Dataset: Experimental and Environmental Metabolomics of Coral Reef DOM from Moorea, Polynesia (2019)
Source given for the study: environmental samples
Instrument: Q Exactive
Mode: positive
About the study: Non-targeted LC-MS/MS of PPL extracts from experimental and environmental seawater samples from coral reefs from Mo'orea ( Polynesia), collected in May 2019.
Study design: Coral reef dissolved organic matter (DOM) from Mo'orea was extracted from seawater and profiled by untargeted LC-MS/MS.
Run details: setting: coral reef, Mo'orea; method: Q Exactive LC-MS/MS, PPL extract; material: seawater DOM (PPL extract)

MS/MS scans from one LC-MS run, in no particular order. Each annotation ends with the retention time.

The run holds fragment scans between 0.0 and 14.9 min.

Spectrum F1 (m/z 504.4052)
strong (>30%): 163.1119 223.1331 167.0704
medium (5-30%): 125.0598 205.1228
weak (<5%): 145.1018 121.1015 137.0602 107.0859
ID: The ion is C31H54NO4+. Estimated probability 0.97. RT = 690 s.
Annotated peaks: 125.0598 C7H9O2+ | 145.1018 C11H13+ | 163.1119 C11H15O+ | 167.0704 C9H11O3+ | 205.1228 C13H17O2+ | 223.1331 C13H19O3+

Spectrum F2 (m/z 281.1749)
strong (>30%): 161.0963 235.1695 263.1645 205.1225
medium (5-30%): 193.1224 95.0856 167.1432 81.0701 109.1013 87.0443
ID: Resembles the [M+H]+ spectrum of Valerenic acid (CC(=CC1CCC(C)C2CCC(C)=C12)C(=O)O, m/z 235.1693); the precursor differs by +CH2O2. That gives C16H24O4 ([M+H]+). The link is tentative. RT = 608 s.
Annotated peaks: 81.0701 C6H9+ | 87.0443 C4H7O2+ (loss of C12H18O2) | 95.0856 C7H11+ (loss of C9H14O4) | 109.1013 C8H13+ (loss of C8H12O4) | 161.0963 C11H13O+ (loss of C5H12O3) | 193.1224 C12H17O2+ (loss of C4H8O2) | 205.1225 C13H17O2+ (loss of C3H8O2) | 235.1695 C15H23O2+ (loss of CH2O2) | 263.1645 C16H23O3+ (loss of H2O)

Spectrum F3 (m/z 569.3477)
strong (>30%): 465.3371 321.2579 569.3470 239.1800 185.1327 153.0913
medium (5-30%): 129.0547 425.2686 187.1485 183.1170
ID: The ion is C34H49O7+. Estimated probability 0.96. RT = 633 s.
Annotated peaks: 129.0547 C6H9O3+ | 153.0913 C9H13O2+ | 183.1170 C14H15+ | 185.1327 C14H17+ | 187.1485 C14H19+ | 239.1800 C18H23+ | 321.2579 C24H33+ | 425.2686 C27H37O4+ (loss of C7H12O3) | 465.3371 C31H45O3+ (loss of C3H4O4) | 569.3470 C34H49O7+ precursor

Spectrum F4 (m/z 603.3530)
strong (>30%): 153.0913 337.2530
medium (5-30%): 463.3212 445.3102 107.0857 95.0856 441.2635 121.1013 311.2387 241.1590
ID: The ion is C34H51O9+. Estimated probability 0.99. RT = 610 s.
Annotated peaks: 95.0856 C7H11+ | 107.0857 C8H11+ | 121.1013 C9H13+ | 153.0913 C9H13O2+ | 241.1590 C17H21O+ | 337.2530 C24H33O+ | 441.2635 C27H37O5+ (loss of C7H14O4) | 445.3102 C31H41O2+ (loss of C3H10O7) | 463.3212 C31H43O3+ (loss of C3H8O6)

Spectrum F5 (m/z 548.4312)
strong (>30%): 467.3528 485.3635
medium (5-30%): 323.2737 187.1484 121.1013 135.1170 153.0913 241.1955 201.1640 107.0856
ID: Tentative composition C33H58NO5+. Estimated probability 0.84. RT = 632 s.
Annotated peaks: 107.0856 C8H11+ | 121.1013 C9H13+ | 135.1170 C10H15+ | 153.0913 C9H13O2+ | 187.1484 C14H19+ | 201.1640 C15H21+ | 241.1955 C18H25+ | 467.3528 C31H47O3+ (loss of C2H11NO2) | 485.3635 C31H49O4+ (loss of C2H9NO)

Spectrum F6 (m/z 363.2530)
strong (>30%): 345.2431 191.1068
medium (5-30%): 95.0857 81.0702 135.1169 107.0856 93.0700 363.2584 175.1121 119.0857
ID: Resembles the [M+H]+ spectrum of 6-Oxocativic acid (CC1=CC(=O)C2C(C)(C)CCCC2(C)C1CCC(C)CC(=O)O, m/z 321.2424); the precursor differs by +C2H2O. That gives C22H34O4 ([M+H]+). Treat the relationship as a lead only. RT = 618 s.
Annotated peaks: 81.0702 C6H9+ | 93.0700 C7H9+ | 95.0857 C7H11+ | 107.0856 C8H11+ | 119.0857 C9H11+ | 135.1169 C10H15+ | 175.1121 C12H15O+ (loss of C10H20O3) | 191.1068 C12H15O2+ (loss of C10H20O2) | 345.2431 C22H33O3+ (loss of H2O)

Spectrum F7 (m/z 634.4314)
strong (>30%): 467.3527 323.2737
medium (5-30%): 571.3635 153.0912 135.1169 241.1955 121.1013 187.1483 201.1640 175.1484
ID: Ion C36H60NO8+, likely [M+NH4]+ of C36H56O8; structure open. Estimated probability 0.98. RT = 620 s.
Annotated peaks: 121.1013 C9H13+ | 135.1169 C10H15+ | 153.0912 C9H13O2+ | 175.1484 C13H19+ | 187.1483 C14H19+ | 201.1640 C15H21+ | 241.1955 C18H25+ | 323.2737 C24H35+ | 467.3527 C31H47O3+ (loss of C5H13NO5) | 571.3635 C34H51O7+ (loss of C2H9NO)

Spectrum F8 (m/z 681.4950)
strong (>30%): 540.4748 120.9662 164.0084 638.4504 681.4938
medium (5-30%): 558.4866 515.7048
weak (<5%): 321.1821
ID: Ion C36H71N2NaO6P+, likely [M+Na]+ of C36H71N2O6P; structure open. Likely class: Organic phosphoric acids and derivatives. Estimated probability 0.96. RT = 787 s.
Annotated peaks: 164.0084 C2H8NNaO4P+ | 540.4748 C34H63NNaO2+ (loss of C2H8NO4P) | 558.4866 C34H65NNaO3+ (loss of C2H6NO3P) | 638.4504 C34H66NNaO6P+ (loss of C2H5N) | 681.4938 C36H71N2NaO6P+ precursor

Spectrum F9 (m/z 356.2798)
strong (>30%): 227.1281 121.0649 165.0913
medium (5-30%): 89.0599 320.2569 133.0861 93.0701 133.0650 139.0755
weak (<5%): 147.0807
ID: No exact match. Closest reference: MG 18:3 ([M+NH4]+ 370.2952), shifted by -14.0157 (-CH2). Formula C20H34O4, [M+NH4]+. Treat the relationship as a lead only. RT = 632 s.
Annotated peaks: 93.0701 C7H9+ | 121.0649 C8H9O+ | 133.0650 C9H9O+ | 139.0755 C8H11O2+ | 147.0807 C10H11O+ | 165.0913 C10H13O2+ (loss of C10H25NO2) | 227.1281 C12H19O4+ (loss of C8H19N)

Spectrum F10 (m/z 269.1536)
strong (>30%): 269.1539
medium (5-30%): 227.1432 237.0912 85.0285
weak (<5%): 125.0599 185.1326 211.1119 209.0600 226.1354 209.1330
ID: The ion is C18H21O2+. Estimated probability 0.97. RT = 617 s.
Annotated peaks: 85.0285 C4H5O2+ (loss of C14H16) | 125.0599 C7H9O2+ (loss of C11H12) | 185.1326 C14H17+ (loss of C4H4O2) | 209.1330 C16H17+ (loss of C2H4O2) | 211.1119 C15H15O+ (loss of C3H6O) | 226.1354 C16H18O+• | 227.1432 C16H19O+ (loss of C2H2O) | 269.1539 C18H21O2+ precursor

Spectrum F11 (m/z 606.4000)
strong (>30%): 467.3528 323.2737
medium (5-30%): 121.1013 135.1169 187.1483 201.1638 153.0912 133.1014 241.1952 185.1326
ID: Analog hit: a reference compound | C=C(CCC(C)C1CCC2(C)C3=C(CC(O)C12C)C1(C)CCC(OC(=O)CC(=O)O)C(C)(C)C1CC3)C(C)C(=O)O | [M+NH4]+ | delta +15.9949 | +O. That gives C34H52O8 ([M+NH4]+). The formula is firmer than the structure. RT = 621 s.
Annotated peaks: 121.1013 C9H13+ | 133.1014 C10H13+ | 135.1169 C10H15+ | 185.1326 C14H17+ | 187.1483 C14H19+ | 201.1638 C15H21+ | 241.1952 C18H25+ | 467.3528 C31H47O3+ (loss of C3H9NO5)

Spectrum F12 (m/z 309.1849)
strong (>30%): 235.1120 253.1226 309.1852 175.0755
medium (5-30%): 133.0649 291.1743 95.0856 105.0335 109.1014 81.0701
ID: Ion C21H25O2+, likely [M+H]+ of C21H24O2; structure open. Estimated probability 0.85. RT = 646 s.
Annotated peaks: 81.0701 C6H9+ | 95.0856 C7H11+ | 105.0335 C7H5O+ | 109.1014 C8H13+ | 133.0649 C9H9O+ (loss of C12H16O) | 175.0755 C11H11O2+ (loss of C10H14) | 235.1120 C17H15O+ (loss of C4H10O) | 253.1226 C17H17O2+ (loss of C4H8) | 291.1743 C21H23O+ (loss of H2O) | 309.1852 C21H25O2+ precursor

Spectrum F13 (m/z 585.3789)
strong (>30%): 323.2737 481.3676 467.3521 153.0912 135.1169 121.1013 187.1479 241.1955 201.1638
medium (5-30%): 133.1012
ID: The ion is C35H53O7+. Estimated probability 1.00. RT = 647 s.
Annotated peaks: 121.1013 C9H13+ | 133.1012 C10H13+ | 135.1169 C10H15+ | 153.0912 C9H13O2+ | 187.1479 C14H19+ | 201.1638 C15H21+ | 241.1955 C18H25+ | 323.2737 C24H35+ | 467.3521 C31H47O3+ (loss of C4H6O4) | 481.3676 C32H49O3+ (loss of C3H4O4)
